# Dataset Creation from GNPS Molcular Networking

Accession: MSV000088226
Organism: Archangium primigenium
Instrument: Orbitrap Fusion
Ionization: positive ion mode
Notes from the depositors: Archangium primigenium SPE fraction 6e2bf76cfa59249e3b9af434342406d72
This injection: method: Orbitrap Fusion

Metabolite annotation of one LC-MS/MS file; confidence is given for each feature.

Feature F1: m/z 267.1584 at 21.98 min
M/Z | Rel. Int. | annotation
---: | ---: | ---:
73.0282 | 1000 | C3H5O2+ (loss of C12H18O2)
89.0594 | 565 | 
98.9838 | 319 | 
133.0855 | 292 | 
195.1221 | 185 | 
59.0490 | 108 | C3H7O+
249.1481 | 81 | C15H21O3+ (loss of H2O)
245.0461 | 71 | 
231.1374 | 62 | C15H19O2+ (loss of 2 H2O)
123.0801 | 58 | C8H11O+ (loss of C7H12O3)
57.0697 | 57 | C4H9+
207.1378 | 55 | C13H19O2+ (loss of C2H4O2)
87.0438 | 53 | C4H7O2+ (loss of C11H16O2)
189.1270 | 53 | C13H17O+ (loss of C2H6O3)
Result: Likely formula C15H22O4 ([M+H]+, ion C15H23O4+).

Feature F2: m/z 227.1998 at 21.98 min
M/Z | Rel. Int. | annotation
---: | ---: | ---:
227.2000 | 1000 | C14H27O2+ (precursor)
95.0852 | 280 | C7H11+ (loss of C7H16O2)
100.1118 | 238 | 
109.1008 | 226 | C8H13+ (loss of C6H14O2)
57.0697 | 184 | C4H9+ (loss of C10H18O2)
83.0852 | 177 | C6H11+ (loss of C8H16O2)
175.1477 | 173 | C13H19+ (loss of CH8O2)
81.0696 | 145 | C6H9+ (loss of C8H18O2)
69.0697 | 133 | C5H9+ (loss of C9H18O2)
86.0598 | 126 | 
55.0540 | 118 | C4H7+ (loss of C10H20O2)
141.0909 | 118 | C8H13O2+ (loss of C6H14)
97.1009 | 114 | C7H13+ (loss of C7H14O2)
133.1005 | 109 | 
Result: Likely formula C14H26O2 ([M+H]+, ion C14H27O2+).

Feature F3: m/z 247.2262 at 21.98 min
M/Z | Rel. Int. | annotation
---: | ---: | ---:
89.0594 | 1000 | 
57.0697 | 714 | C4H9+ (loss of C10H22O3)
224.9269 | 656 | 
107.0700 | 540 | C4H11O3+ (loss of C10H20)
85.1009 | 530 | C6H13+ (loss of C8H18O3)
71.0853 | 528 | C5H11+ (loss of C9H20O3)
219.0899 | 412 | 
59.0490 | 182 | C3H7O+ (loss of C11H24O2)
225.0422 | 130 | 
95.0852 | 122 | C7H11+ (loss of C7H20O3)
206.9163 | 122 | 
175.0639 | 108 | 
115.0751 | 103 | C6H11O2+ (loss of C8H20O)
73.0282 | 91 | C3H5O2+ (loss of C11H26O)
Result: Likely formula C14H30O3 ([M+H]+, ion C14H31O3+).
Ranked candidates for C14H30O3 [M+H]+: 2-(2-decoxyethoxy)ethanol, CCCCCCCCCCOCCOCCO, p=13%; none of these, p=87%

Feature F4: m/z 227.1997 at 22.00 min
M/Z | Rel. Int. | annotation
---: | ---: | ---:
227.1999 | 1000 | C14H27O2+ (precursor)
95.0852 | 222 | C7H11+ (loss of C7H16O2)
109.1007 | 189 | C8H13+ (loss of C6H14O2)
57.0697 | 172 | C4H9+ (loss of C10H18O2)
175.1475 | 172 | C13H19+ (loss of CH8O2)
100.1117 | 147 | 
69.0697 | 145 | C5H9+ (loss of C9H18O2)
86.0597 | 138 | 
83.0853 | 136 | C6H11+ (loss of C8H16O2)
81.0696 | 126 | C6H9+ (loss of C8H18O2)
97.1008 | 124 | C7H13+ (loss of C7H14O2)
121.1007 | 123 | C9H13+ (loss of C5H14O2)
141.0905 | 119 | C8H13O2+ (loss of C6H14)
55.0540 | 111 | C4H7+ (loss of C10H20O2)
Result: Likely formula C14H26O2 ([M+H]+, ion C14H27O2+).

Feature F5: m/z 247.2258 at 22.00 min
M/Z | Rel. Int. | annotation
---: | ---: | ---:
89.0594 | 1000 | 
57.0697 | 729 | C4H9+ (loss of C10H22O3)
224.9267 | 678 | 
107.0699 | 591 | C4H11O3+ (loss of C10H20)
71.0853 | 555 | C5H11+ (loss of C9H20O3)
85.1009 | 512 | C6H13+ (loss of C8H18O3)
219.0900 | 403 | 
59.0489 | 186 | C3H7O+ (loss of C11H24O2)
225.0428 | 163 | 
69.0697 | 120 | C5H9+ (loss of C9H22O3)
229.1223 | 110 | 
81.0696 | 110 | C6H9+ (loss of C8H22O3)
73.0282 | 105 | C3H5O2+ (loss of C11H26O)
208.8826 | 104 | 
Result: Likely formula C14H30O3 ([M+H]+, ion C14H31O3+).
Ranked candidates for C14H30O3 [M+H]+: 2-(2-decoxyethoxy)ethanol, CCCCCCCCCCOCCOCCO, p=13%; none of these, p=87%

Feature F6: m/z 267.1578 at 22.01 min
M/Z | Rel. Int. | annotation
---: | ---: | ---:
73.0282 | 1000 | C3H5O2+ (loss of C12H18O2)
89.0594 | 620 | 
98.9838 | 291 | 
133.0855 | 269 | 
195.1222 | 183 | 
59.0490 | 105 | C3H7O+
249.1481 | 84 | C15H21O3+ (loss of H2O)
245.0463 | 76 | 
207.1372 | 68 | C13H19O2+ (loss of C2H4O2)
87.0438 | 65 | C4H7O2+ (loss of C11H16O2)
231.1373 | 65 | C15H19O2+ (loss of 2 H2O)
267.1582 | 65 | C15H23O4+ (precursor)
189.1270 | 60 | C13H17O+ (loss of C2H6O3)
71.0489 | 58 | C4H7O+ (loss of C11H16O3)
Result: The ion is C15H23O4+.

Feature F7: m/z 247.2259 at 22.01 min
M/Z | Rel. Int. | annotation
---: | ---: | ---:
89.0594 | 1000 | 
224.9267 | 810 | 
71.0853 | 692 | C5H11+ (loss of C9H20O3)
57.0697 | 653 | C4H9+ (loss of C10H22O3)
107.0699 | 560 | C4H11O3+ (loss of C10H20)
85.1008 | 476 | C6H13+ (loss of C8H18O3)
219.0901 | 354 | 
59.0490 | 207 | C3H7O+ (loss of C11H24O2)
225.0424 | 172 | 
73.0281 | 155 | C3H5O2+ (loss of C11H26O)
175.0637 | 142 | 
208.8823 | 138 | 
149.9606 | 125 | 
115.0750 | 111 | C6H11O2+ (loss of C8H20O)
Result: Likely formula C14H30O3 ([M+H]+, ion C14H31O3+).
Ranked candidates for C14H30O3 [M+H]+: 2-(2-decoxyethoxy)ethanol, CCCCCCCCCCOCCOCCO, p=13%; none of these, p=87%

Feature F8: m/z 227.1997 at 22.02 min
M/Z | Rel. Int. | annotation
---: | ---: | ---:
227.2000 | 1000 | C14H27O2+ (precursor)
95.0852 | 271 | C7H11+ (loss of C7H16O2)
109.1008 | 242 | C8H13+ (loss of C6H14O2)
100.1117 | 224 | 
83.0853 | 187 | C6H11+ (loss of C8H16O2)
175.1477 | 169 | C13H19+ (loss of CH8O2)
57.0697 | 165 | C4H9+ (loss of C10H18O2)
69.0697 | 164 | C5H9+ (loss of C9H18O2)
121.1007 | 147 | C9H13+ (loss of C5H14O2)
81.0696 | 132 | C6H9+ (loss of C8H18O2)
86.0597 | 126 | 
97.1009 | 118 | C7H13+ (loss of C7H14O2)
141.0905 | 114 | C8H13O2+ (loss of C6H14)
191.1060 | 112 | 
Result: Likely formula C14H26O2 ([M+H]+, ion C14H27O2+).

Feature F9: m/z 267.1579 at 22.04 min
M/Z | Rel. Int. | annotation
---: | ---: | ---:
73.0282 | 1000 | C3H5O2+ (loss of C12H18O2)
89.0594 | 515 | 
98.9838 | 342 | 
133.0855 | 261 | 
195.1221 | 168 | 
249.1481 | 91 | C15H21O3+ (loss of H2O)
59.0490 | 84 | C3H7O+
231.1372 | 73 | C15H19O2+ (loss of 2 H2O)
207.1376 | 66 | C13H19O2+ (loss of C2H4O2)
87.0438 | 63 | C4H7O2+ (loss of C11H16O2)
95.0851 | 63 | C7H11+ (loss of C8H12O4)
57.0697 | 58 | C4H9+
189.1268 | 56 | C13H17O+ (loss of C2H6O3)
267.1591 | 52 | C15H23O4+ (precursor)
Result: Likely formula C15H22O4 ([M+H]+, ion C15H23O4+).

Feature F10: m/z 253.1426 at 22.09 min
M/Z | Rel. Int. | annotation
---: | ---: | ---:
73.0645 | 1000 | C4H9O+ (loss of C10H12O3)
59.0490 | 394 | C3H7O+ (loss of C11H14O3)
131.1063 | 258 | C7H15O2+ (loss of C7H6O2)
235.1684 | 151 | 
217.1583 | 110 | 
101.0594 | 103 | C5H9O2+ (loss of C9H12O2)
197.1167 | 91 | C11H17O3+ (loss of C3H4O)
57.0333 | 85 | C3H5O+ (loss of C11H16O3)
117.0907 | 83 | C6H13O2+ (loss of C8H8O2)
73.0281 | 80 | C3H5O2+ (loss of C11H16O2)
71.0489 | 79 | C4H7O+ (loss of C10H14O3)
111.0799 | 79 | C7H11O+ (loss of C7H10O3)
95.0853 | 78 | C7H11+ (loss of C7H10O4)
207.1585 | 74 | 
Result: Likely formula C14H20O4 ([M+H]+, ion C14H21O4+).

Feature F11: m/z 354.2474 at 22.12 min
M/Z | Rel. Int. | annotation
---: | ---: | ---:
87.0437 | 1000 | C4H7O2+
59.0489 | 614 | C3H7O+
117.0905 | 236 | C6H13O2+
73.0281 | 92 | C3H5O2+
89.0593 | 81 | C4H9O2+
101.0593 | 74 | C5H9O2+
308.8992 | 70 | 
143.1063 | 57 | C8H15O2+
57.0333 | 51 | C3H5O+
175.1325 | 43 | C9H19O3+ (loss of C7H17NO4)
285.0087 | 38 | 
57.0697 | 36 | 
Result: Likely formula C16H32O7 ([M+NH4]+, ion C16H36NO7+).

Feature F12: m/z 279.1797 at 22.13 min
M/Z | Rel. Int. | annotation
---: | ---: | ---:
59.0489 | 1000 | C3H7O+
149.0228 | 995 | 
87.0437 | 948 | C4H7O2+ (loss of C9H20O4)
57.0697 | 291 | C4H9+
74.0962 | 252 | 
101.0594 | 229 | C5H9O2+ (loss of C8H18O4)
71.0852 | 124 | C5H11+
85.1008 | 118 | C6H13+ (loss of C7H14O6)
117.0905 | 113 | C6H13O2+ (loss of C7H14O4)
107.0698 | 101 | C4H11O3+ (loss of C9H16O3)
89.0594 | 93 | C4H9O2+ (loss of C9H18O4)
73.0282 | 80 | C3H5O2+
201.1629 | 76 | 
69.0697 | 72 | C5H9+
Result: The ion is C13H27O6+.
